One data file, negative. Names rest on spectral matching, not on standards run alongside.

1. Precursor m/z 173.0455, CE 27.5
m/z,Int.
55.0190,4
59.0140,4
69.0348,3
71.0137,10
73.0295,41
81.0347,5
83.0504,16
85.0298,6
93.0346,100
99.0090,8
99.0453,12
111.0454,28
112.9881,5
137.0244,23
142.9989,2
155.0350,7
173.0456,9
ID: Ion C7H9O5-, likely [M-H]- of C7H10O5; structure open. Estimated probability 1.00.
Chance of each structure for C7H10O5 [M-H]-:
  shikimic acid, O=C(O)C1=CC(O)C(O)C(O)C1, p=39%
  CC1OC(C(=O)O)=CC(O)C1O, p=5%
  none of these, p=56%

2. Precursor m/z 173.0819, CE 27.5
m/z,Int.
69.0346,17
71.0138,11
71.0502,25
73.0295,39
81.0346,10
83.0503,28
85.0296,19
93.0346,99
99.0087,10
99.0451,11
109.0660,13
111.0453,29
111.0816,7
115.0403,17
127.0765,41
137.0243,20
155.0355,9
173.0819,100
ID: Assigned ions: 127.0765 C7H11O2-, 111.0453 C6H7O2-, 93.0346 C6H5O-, 83.0503 C5H7O-, 73.0295 C3H5O2-, 71.0502 C4H7O-. Ion formula C8H13O4-; adduct and structure open. Estimated probability 1.00.

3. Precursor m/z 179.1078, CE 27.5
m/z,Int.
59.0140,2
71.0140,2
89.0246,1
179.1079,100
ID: Ion formula C11H15O2-; adduct and structure open. Estimated probability 0.99.

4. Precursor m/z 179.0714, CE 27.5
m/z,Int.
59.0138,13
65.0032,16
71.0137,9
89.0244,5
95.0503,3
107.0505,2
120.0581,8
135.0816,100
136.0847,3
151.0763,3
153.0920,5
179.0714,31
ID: Ion formula C10H11O3-; adduct and structure open. Estimated probability 1.00.

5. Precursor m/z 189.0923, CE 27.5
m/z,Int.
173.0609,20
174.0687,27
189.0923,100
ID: Ion C12H13O2-, likely [M-H]- of C12H14O2; structure open. Estimated probability 0.94.

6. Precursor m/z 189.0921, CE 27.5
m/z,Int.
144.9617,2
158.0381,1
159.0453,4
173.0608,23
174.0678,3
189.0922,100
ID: Ion C12H13O2-, likely [M-H]- of C12H14O2; structure open. Estimated probability 0.95.
Chance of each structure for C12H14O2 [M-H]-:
  8-hydroxy-4,4-dimethyl-2,3-dihydronaphthalen-1-one, CC1(C)CCC(=O)c2c(O)cccc21, p=13%
  7-hydroxy-4,4-dimethyl-2,3-dihydronaphthalen-1-one, CC1(C)CCC(=O)c2cc(O)ccc21, p=12%
  6-hydroxy-4,4-dimethyl-2,3-dihydronaphthalen-1-one, CC1(C)CCC(=O)c2ccc(O)cc21, p=4%
  none of these, p=71%

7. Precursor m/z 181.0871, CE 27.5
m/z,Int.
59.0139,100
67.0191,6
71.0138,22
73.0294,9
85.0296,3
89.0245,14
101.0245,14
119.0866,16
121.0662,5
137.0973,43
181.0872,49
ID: Ion formula C10H13O3-; adduct and structure open. Estimated probability 1.00.

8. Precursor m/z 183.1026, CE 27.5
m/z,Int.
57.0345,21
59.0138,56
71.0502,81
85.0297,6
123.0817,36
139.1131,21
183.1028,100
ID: Ion formula C10H15O3-; adduct and structure open. Estimated probability 1.00.

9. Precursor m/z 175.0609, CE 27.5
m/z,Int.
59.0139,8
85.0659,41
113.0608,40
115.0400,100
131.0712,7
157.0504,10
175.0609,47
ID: Peaks explained: 115.0400 C5H7O3-, 113.0608 C6H9O2-, 85.0659 C5H9O-. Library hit: 2-Isopropylmalic acid; C7H12O5; [M-H]-; CC(C)C(O)(CC(=O)O)C(=O)O. Belongs to Lipids and lipid-like molecules > Fatty Acyls. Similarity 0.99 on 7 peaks.

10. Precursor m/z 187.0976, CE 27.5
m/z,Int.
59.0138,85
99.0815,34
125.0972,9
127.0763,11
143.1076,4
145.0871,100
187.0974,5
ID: Ion formula C9H15O4-; adduct and structure open. Estimated probability 1.00.

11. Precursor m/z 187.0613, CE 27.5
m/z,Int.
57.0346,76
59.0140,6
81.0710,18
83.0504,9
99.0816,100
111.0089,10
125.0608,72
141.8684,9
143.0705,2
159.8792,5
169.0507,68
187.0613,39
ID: Fragments: 169.0507 C8H9O4-, 125.0608 C7H9O2-, 99.0816 C6H11O-, 57.0346 C3H5O-. Ion C8H11O5-, likely [M-H]- of C8H12O5; structure open. Estimated probability 0.99.
Chance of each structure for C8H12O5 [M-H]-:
  3-(2-oxopropyl)pentanedioic acid, CC(=O)CC(CC(=O)O)CC(=O)O, p=10%
  2-methyl-3-(2-oxopropyl)butanedioic acid, CC(=O)CC(C(=O)O)C(C)C(=O)O, p=10%
  2-methyl-2-(2-oxopropyl)butanedioic acid, CC(=O)CC(C)(CC(=O)O)C(=O)O, p=4%
  none of these, p=76%

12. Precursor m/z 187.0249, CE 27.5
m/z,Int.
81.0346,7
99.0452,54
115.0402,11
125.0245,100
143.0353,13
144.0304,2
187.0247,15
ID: Fragments: 143.0353 C6H7O4-, 125.0245 C6H5O3-, 99.0452 C5H7O2-. Ion C7H7O6-, likely [M-H]- of C7H8O6; structure open. Estimated probability 0.99.

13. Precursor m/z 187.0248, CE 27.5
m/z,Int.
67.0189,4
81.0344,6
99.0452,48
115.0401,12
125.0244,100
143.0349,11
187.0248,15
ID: Ion C7H7O6-, likely [M-H]- of C7H8O6; structure open. Estimated probability 0.99.

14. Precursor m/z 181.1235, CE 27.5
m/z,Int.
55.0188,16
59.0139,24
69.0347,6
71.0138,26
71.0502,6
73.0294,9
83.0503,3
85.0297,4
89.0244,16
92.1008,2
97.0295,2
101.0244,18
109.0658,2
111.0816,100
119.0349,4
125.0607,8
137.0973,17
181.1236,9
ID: Ion formula C11H17O2-; adduct and structure open. Estimated probability 1.00.

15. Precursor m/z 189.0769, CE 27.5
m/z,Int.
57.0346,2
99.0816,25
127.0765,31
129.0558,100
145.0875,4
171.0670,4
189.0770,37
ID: Ion formula C8H13O5-; adduct and structure open. Estimated probability 1.00.

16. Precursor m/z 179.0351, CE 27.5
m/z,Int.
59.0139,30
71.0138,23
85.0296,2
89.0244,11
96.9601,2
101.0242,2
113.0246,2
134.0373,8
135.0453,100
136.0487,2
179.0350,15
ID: Peaks explained: 135.0453 C8H7O2-, 71.0138 C3H3O2-, 59.0139 C2H3O2-. Ion C9H7O4-, likely [M-H]- of C9H8O4; structure open. Estimated probability 0.98.

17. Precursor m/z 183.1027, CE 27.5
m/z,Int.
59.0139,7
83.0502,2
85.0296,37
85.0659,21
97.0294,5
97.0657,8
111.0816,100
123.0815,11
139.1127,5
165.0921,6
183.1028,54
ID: Peaks explained: 123.0815 C8H11O-, 111.0816 C7H11O-, 85.0659 C5H9O-, 85.0296 C4H5O2-. Ion formula C10H15O3-; adduct and structure open. Estimated probability 1.00.

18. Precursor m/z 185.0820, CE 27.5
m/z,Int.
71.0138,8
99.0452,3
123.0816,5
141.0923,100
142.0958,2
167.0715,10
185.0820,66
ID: Best ion formula, uncertain: C9H13O4-. Estimated probability 0.84.

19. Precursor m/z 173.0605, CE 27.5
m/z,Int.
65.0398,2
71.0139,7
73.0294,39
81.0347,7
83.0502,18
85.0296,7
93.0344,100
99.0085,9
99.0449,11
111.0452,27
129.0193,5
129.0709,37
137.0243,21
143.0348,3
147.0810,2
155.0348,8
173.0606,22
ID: Ion formula C11H9O2-; adduct and structure open. Estimated probability 0.97.

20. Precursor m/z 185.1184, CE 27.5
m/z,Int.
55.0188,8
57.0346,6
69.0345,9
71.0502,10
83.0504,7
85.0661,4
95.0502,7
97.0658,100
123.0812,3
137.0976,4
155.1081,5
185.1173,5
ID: Ion formula C10H17O3-; adduct and structure open. Estimated probability 0.99.

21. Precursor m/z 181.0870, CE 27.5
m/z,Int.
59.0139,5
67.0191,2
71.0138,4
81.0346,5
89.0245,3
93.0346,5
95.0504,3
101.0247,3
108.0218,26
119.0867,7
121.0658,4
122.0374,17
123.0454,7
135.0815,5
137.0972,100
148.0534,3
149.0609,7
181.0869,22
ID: Ion formula C10H13O3-; adduct and structure open. Estimated probability 1.00.

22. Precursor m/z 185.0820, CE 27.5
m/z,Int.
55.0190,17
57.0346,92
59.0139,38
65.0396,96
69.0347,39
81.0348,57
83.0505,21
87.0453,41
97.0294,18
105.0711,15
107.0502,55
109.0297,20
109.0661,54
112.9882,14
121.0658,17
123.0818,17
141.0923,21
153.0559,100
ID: Ion formula C9H13O4-; adduct and structure open. Estimated probability 1.00.

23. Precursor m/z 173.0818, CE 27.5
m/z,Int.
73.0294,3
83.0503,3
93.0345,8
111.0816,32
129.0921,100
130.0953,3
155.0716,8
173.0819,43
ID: Ion formula C8H13O4-; adduct and structure open. Estimated probability 1.00.

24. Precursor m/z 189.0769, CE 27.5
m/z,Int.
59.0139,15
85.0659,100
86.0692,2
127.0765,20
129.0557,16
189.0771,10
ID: Ion formula C8H13O5-; adduct and structure open. Estimated probability 1.00.

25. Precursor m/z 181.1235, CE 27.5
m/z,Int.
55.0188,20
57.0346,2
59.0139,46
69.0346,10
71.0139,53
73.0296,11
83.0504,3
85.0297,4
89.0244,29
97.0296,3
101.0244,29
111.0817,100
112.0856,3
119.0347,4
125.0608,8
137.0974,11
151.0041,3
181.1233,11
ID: Ion formula C11H17O2-; adduct and structure open. Estimated probability 1.00.

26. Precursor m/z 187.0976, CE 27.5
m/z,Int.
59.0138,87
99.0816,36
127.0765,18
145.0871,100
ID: Fragment formulas: 145.0871 C7H13O3-, 99.0816 C6H11O-, 59.0138 C2H3O2-. Ion formula C9H15O4-; adduct and structure open. Estimated probability 1.00.

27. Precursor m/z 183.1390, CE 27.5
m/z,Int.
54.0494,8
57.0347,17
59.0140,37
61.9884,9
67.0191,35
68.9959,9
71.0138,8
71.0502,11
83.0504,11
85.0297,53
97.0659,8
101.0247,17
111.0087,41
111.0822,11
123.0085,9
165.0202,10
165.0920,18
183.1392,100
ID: Ion formula C11H19O2-; adduct and structure open. Estimated probability 0.99.

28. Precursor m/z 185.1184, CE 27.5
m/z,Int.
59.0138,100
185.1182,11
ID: Ion formula C10H17O3-; adduct and structure open. Estimated probability 0.99.

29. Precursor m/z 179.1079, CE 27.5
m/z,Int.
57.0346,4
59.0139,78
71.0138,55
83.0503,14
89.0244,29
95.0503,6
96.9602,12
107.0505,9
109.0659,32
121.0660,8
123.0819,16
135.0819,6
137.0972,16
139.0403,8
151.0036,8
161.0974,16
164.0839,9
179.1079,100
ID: Ion formula C11H15O2-; adduct and structure open. Estimated probability 1.00.

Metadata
Species named by the depositors: Illicium henryi
Instrument: Q Exactive
Study: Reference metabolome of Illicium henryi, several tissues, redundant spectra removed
